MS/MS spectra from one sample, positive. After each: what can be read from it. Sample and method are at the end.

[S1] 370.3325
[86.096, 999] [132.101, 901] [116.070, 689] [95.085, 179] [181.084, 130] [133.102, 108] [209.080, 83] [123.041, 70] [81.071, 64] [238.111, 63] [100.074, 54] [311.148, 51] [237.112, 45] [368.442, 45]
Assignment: Likely formula C22H43NO3 ([M+H]+, ion C22H44NO3+). Likely class: Carboxylic acids and derivatives. It comes off at 531 s.
Peak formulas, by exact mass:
  86.096 C5H12N+
  95.085 C7H11+
  116.070 C5H10NO2+
  132.101 C6H14NO2+
Candidates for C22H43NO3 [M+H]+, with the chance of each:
  Leu-C16:0, CCCCCCCCCCCCCCCC(=O)NC(CC(C)C)C(=O)O: 0.30
  N-Palmitoyl isoleucine, CCCCCCCCCCCCCCCC(=O)NC(C(=O)O)C(C)CC: 0.09
  something else: 0.61

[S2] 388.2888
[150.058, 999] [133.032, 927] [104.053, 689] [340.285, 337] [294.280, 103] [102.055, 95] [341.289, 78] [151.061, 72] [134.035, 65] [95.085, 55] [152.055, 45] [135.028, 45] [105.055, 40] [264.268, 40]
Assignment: [M+H]+, C21H41NO3S, C(CC)CCCCCCCCCCCCC(=O)NC(CCSC)C(=O)O, Met-C16:0 [level 2] Chain, branch and double-bond positions are not determined. It comes off at 510 s.
Peak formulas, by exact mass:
  95.085 C7H11+
  102.055 C4H8NO2+
  104.053 C4H10NS+
  133.032 C5H9O2S+
  150.058 C5H12NO2S+
  264.268 C18H34N+ loss of C3H8O3S
  340.285 C20H38NO3+ loss of CH4S

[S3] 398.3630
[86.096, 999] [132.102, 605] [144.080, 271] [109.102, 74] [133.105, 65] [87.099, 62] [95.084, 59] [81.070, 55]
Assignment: Likely formula C24H47NO3 ([M+H]+, ion C24H48NO3+). It comes off at 559 s.
Peak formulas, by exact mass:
  81.070 C6H9+
  86.096 C5H12N+
  95.084 C7H11+
  109.102 C8H13+
  132.102 C6H14NO2+
Candidates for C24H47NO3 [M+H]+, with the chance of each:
  4-methyl-2-(octadecanoylamino)pentanoic acid, CCCCCCCCCCCCCCCCCC(=O)NC(CC(C)C)C(=O)O: 0.35
  3-methyl-2-(octadecanoylamino)pentanoic acid, CCCCCCCCCCCCCCCCCC(=O)NC(C(=O)O)C(C)CC: 0.05
  something else: 0.60

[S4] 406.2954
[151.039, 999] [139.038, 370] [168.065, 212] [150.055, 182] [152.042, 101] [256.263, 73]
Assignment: Composition C24H40NO4+; not identified further. It comes off at 501 s.
Peak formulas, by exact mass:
  139.038 C7H7O3+
  150.055 C8H8NO2+
  151.039 C8H7O3+
  168.065 C8H10NO3+
  256.263 C16H34NO+ loss of C8H6O3

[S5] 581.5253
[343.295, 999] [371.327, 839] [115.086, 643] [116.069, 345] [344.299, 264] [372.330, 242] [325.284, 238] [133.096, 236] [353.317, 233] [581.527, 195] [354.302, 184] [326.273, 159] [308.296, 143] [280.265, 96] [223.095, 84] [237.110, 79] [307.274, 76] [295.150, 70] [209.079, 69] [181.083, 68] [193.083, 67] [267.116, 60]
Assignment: Likely formula C35H68N2O4 ([M+H]+, ion C35H69N2O4+). It comes off at 616 s.
Peak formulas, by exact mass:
  115.086 C5H11N2O+
  116.069 C5H10NO2+
  307.274 C19H35N2O+
  325.284 C19H37N2O2+
  343.295 C19H39N2O3+
  371.327 C21H43N2O3+
  581.527 C35H69N2O4+ precursor
Candidates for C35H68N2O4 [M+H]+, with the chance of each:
  CCCCCCCCCCCCCCCC(=O)NC(CCCNC(=O)CCCCCCCCCCCCC)C(=O)O (in silico): 0.08
  CCCCCCCCCCCCCCCC(=O)NCCCC(NC(=O)CCCCCCCCCCCCC)C(=O)O (in silico): 0.05
  CCCCCCCCCCCCCCCC(=O)N(C(=O)CCCCCCCCCCCCC)C(CCCN)C(=O)O (in silico): 0.04
  something else: 0.83

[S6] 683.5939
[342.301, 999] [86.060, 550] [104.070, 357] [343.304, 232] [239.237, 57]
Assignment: Composition C40H79N2O6+; not identified further. Likely class: Carboxylic acids and derivatives. It comes off at 486 s.
Peak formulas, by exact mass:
  86.060 C4H8NO+
  104.070 C4H10NO2+
  239.237 C16H31O+
  342.301 C20H40NO3+

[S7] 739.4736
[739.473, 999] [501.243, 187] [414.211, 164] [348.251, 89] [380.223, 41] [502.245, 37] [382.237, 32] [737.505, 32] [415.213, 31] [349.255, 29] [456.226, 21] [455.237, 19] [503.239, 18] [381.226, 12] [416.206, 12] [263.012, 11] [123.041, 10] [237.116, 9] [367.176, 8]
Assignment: Likely formula C38H72N2O6S2 ([M+Na]+, ion C38H72N2NaO6S2+). Likely class: Carboxylic acids and derivatives. This ion alone may not settle the call. It comes off at 631 s.
Peak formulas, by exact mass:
  123.041 C5H8NaO2+
  237.116 C10H21O4S+
  348.251 C19H35NNaO3+
  416.206 C18H35NNaO6S+
  455.237 C21H40N2NaO3S2+
  739.473 C38H72N2NaO6S2+ precursor

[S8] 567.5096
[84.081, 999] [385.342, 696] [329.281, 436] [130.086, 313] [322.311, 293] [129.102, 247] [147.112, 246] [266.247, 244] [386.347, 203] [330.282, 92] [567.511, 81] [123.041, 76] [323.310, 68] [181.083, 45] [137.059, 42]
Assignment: Likely formula C34H66N2O4 ([M+H]+, ion C34H67N2O4+). It comes off at 595 s.
Peak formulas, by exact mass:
  84.081 C5H10N+
  129.102 C6H13N2O+
  130.086 C6H12NO2+
  137.059 C8H9O2+
  147.112 C6H15N2O2+
  266.247 C17H32NO+
  322.311 C21H40NO+
  385.342 C22H45N2O3+ loss of C12H22O
  567.511 C34H67N2O4+ precursor
Candidates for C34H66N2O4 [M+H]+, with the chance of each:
  6-(dodecanoylamino)-2-(hexadecanoylamino)hexanoic acid, CCCCCCCCCCCCCCCC(=O)NC(CCCCNC(=O)CCCCCCCCCCC)C(=O)O: 0.24
  CCCCCCCCCCCCCCCC(=O)NCCCCC(NC(=O)CCCCCCCCCCC)C(=O)O (in silico): 0.08
  something else: 0.68

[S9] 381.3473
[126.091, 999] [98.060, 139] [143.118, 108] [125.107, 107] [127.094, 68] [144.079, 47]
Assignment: Likely formula C23H44N2O2 ([M+H]+, ion C23H45N2O2+). It comes off at 505 s.
Peak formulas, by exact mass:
  98.060 C5H8NO+
  125.107 C7H13N2+
  126.091 C7H12NO+
  143.118 C7H15N2O+
Candidates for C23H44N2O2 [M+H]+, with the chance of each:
  CCCCCCCCCCCCCCCC(=O)NCCCN1CCCC1=O (in silico): 0.21
  something else: 0.79

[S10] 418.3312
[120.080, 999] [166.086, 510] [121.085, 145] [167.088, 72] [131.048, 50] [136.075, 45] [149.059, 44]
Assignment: Level 2: Phe-C17:0 | C26H43NO3 | [M+H]+ | CCCCCCCCCCCCCCCCC(=O)NC(Cc1ccccc1)C(=O)O Branching and double-bond position are not determined by this spectrum. It comes off at 541 s.
Peak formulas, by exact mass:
  120.080 C8H10N+
  149.059 C9H9O2+
  166.086 C9H12NO2+

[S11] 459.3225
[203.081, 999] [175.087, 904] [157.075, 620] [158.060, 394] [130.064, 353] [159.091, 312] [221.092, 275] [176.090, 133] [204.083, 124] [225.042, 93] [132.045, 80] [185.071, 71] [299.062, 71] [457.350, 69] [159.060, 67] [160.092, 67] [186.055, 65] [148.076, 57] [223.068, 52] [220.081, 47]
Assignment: Likely formula C27H42N2O4 ([M+H]+, ion C27H43N2O4+). It comes off at 497 s.
Peak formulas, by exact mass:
  130.064 C9H8N+
  132.045 C8H6NO+
  148.076 C9H10NO+
  157.075 C10H9N2+
  158.060 C10H8NO+
  159.091 C10H11N2+
  175.087 C10H11N2O+
  185.071 C11H9N2O+
  186.055 C11H8NO2+
  203.081 C11H11N2O2+
  221.092 C11H13N2O3+

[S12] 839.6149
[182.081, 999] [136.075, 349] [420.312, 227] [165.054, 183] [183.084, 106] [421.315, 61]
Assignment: Composition C50H83N2O8+; not identified further. Likely class: Carboxylic acids and derivatives. It comes off at 483 s.
Peak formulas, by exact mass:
  136.075 C8H10NO+
  165.054 C9H9O3+
  182.081 C9H12NO3+
  420.312 C25H42NO4+
Candidates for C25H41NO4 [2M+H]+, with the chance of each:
  Tyr-C16:0, CCCCCCCCCCCCCCCC(=O)NC(Cc1ccc(O)cc1)C(=O)O: 0.30
  something else: 0.70

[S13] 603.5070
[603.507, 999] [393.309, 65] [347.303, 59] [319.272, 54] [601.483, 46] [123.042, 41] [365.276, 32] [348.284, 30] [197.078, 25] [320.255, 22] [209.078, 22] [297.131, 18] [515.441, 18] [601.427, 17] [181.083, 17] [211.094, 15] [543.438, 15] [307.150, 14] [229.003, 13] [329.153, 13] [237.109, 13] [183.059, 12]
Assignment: Likely formula C35H68N2O4 ([M+Na]+, ion C35H68N2NaO4+). This ion alone may not settle the call. It comes off at 616 s.
Peak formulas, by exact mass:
  123.042 C5H8NaO2+
  181.083 C8H14NaO3+
  197.078 C8H14NaO4+
  209.078 C9H14NaO4+
  211.094 C9H16NaO4+
  237.109 C11H18NaO4+
  319.272 C18H36N2NaO+
  320.255 C18H35NNaO2+
  347.303 C20H40N2NaO+
  365.276 C19H38N2NaO3+
  515.441 C32H60NaO3+ loss of C3H8N2O
  543.438 C33H60NaO4+ loss of C2H8N2
  603.507 C35H68N2NaO4+ precursor

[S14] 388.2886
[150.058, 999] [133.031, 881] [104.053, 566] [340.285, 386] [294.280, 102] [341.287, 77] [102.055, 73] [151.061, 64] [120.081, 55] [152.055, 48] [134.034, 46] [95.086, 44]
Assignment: Putatively Met-C16:0 (C21H41NO3S, [M+H]+): CCCCCCCCCCCCCCCC(=O)NC(CCSC)C(=O)O Branching and double-bond position are not determined by this spectrum. It comes off at 508 s.
Peak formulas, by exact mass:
  95.086 C7H11+
  102.055 C4H8NO2+
  104.053 C4H10NS+
  133.031 C5H9O2S+
  150.058 C5H12NO2S+
  340.285 C20H38NO3+ loss of CH4S

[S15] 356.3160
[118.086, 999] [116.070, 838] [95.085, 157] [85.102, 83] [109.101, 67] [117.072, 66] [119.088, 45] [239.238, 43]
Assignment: Level 2: C21H41NO3 | [M+H]+ | CCCCCCCCCCCCCCCC(=O)NC(C(=O)O)C(C)C Branching and double-bond position are not determined by this spectrum. It comes off at 517 s.
Peak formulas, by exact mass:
  85.102 C6H13+
  95.085 C7H11+
  109.101 C8H13+
  116.070 C5H10NO2+
  118.086 C5H12NO2+

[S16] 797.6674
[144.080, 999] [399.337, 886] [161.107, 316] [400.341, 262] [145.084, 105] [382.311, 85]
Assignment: Composition C52H85N4O2+; not identified further. It comes off at 546 s.
Peak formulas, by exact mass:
  144.080 C10H10N+
  161.107 C10H13N2+
  382.311 C26H40NO+
  399.337 C26H43N2O+

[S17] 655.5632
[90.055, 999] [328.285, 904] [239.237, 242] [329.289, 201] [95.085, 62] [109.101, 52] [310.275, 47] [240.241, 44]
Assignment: Composition C38H75N2O6+; not identified further. It comes off at 492 s.
Peak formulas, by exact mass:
  90.055 C3H8NO2+
  95.085 C7H11+
  109.101 C8H13+
  239.237 C16H31O+
  328.285 C22H36N2+•

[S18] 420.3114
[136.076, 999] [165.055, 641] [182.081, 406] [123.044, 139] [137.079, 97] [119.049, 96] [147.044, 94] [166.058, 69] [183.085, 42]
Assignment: [M+H]+ of Tyr-C16:0 (C25H41NO4); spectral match. C(CCC)CCCCCCCCCCCC(=O)NC(Cc1ccc(O)cc1)C(=O)O Chain isomers are possible. It comes off at 481 s.
Peak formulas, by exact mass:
  119.049 C8H7O+
  123.044 C7H7O2+
  136.076 C8H10NO+
  147.044 C9H7O2+
  165.055 C9H9O3+
  182.081 C9H12NO3+

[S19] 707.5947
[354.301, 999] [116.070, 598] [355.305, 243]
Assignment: Composition C42H79N2O6+; not identified further. It comes off at 511 s.
Peak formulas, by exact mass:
  116.070 C5H10NO2+
  354.301 C24H38N2+•

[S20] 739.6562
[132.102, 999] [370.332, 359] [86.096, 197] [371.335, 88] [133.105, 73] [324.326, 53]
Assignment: Composition C44H87N2O6+; not identified further. It comes off at 527 s.
Peak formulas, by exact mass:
  86.096 C5H12N+
  132.102 C6H14NO2+
  324.326 C21H42NO+
  370.332 C22H44NO3+
Candidates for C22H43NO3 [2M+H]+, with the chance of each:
  Leu-C16:0, CCCCCCCCCCCCCCCC(=O)NC(CC(C)C)C(=O)O: 0.30
  N-Palmitoyl isoleucine, CCCCCCCCCCCCCCCC(=O)NC(C(=O)O)C(C)CC: 0.09
  2-(hexadecanoylamino)hexanoic acid, CCCCCCCCCCCCCCCC(=O)NC(CCCC)C(=O)O: 0.04
  something else: 0.57

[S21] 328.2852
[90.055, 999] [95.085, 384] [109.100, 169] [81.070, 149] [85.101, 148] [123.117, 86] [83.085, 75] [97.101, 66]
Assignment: Composition C19H38NO3+; not identified further. It comes off at 490 s.
Peak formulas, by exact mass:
  81.070 C6H9+
  83.085 C6H11+
  85.101 C6H13+
  90.055 C3H8NO2+
  95.085 C7H11+
  97.101 C7H13+
  109.100 C8H13+
  123.117 C9H15+

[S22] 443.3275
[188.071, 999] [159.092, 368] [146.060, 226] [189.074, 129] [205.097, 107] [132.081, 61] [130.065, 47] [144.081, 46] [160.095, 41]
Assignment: Putatively C16:0 N-Acyl Tryptophan (C27H42N2O3, [M+H]+): CCCCCCCCCCCCCCCC(=O)NC(Cc1c[nH]c2ccccc12)C(=O)O Chain, branch and double-bond positions are not determined. It comes off at 512 s.
Peak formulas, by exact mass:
  130.065 C9H8N+
  132.081 C9H10N+
  144.081 C10H10N+
  146.060 C9H8NO+
  159.092 C10H11N2+
  188.071 C11H10NO2+
  205.097 C11H13N2O2+

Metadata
Mass spectrometer: maXis
Sample: material: synthetic N-acyl amide mixture from C16:0 fatty acid; run type: standard; method: LC-MS/MS positive mode, maXis Q-ToF
Data set: Synthetic mixtures of acyl amides
Tags: acyl amides, lipid
